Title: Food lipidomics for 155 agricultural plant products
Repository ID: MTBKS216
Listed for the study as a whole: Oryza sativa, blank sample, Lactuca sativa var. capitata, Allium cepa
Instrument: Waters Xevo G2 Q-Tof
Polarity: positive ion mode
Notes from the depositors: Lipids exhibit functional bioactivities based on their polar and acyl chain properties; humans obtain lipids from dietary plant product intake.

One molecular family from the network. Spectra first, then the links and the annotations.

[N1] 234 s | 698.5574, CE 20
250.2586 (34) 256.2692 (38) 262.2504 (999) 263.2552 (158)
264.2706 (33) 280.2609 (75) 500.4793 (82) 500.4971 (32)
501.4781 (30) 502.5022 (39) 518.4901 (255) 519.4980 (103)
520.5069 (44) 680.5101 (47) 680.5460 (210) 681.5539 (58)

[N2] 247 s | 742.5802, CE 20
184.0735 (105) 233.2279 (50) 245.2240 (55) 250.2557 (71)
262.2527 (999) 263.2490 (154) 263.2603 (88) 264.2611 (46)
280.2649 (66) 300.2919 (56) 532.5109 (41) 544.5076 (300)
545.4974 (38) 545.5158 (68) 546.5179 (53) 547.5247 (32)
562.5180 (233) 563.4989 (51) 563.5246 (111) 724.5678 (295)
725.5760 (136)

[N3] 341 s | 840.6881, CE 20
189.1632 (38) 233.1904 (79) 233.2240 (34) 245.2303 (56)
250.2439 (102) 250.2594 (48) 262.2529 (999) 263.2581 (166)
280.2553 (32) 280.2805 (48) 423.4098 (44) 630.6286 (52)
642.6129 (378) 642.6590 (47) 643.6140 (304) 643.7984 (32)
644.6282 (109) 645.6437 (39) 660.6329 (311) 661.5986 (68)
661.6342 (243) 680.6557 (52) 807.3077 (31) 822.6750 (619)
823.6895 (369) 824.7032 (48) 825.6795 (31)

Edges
N2 - N1: 44.0228 (+C2H4O)
N3 - N2: 98.1078 (+C7H14)

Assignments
N2: Likely formula C42H79NO9 ([M+H]+, ion C42H80NO9+).
N1: Likely formula C40H75NO8 ([M+H]+, ion C40H76NO8+).
N3: Likely formula C49H93NO9 ([M+H]+, ion C49H94NO9+).
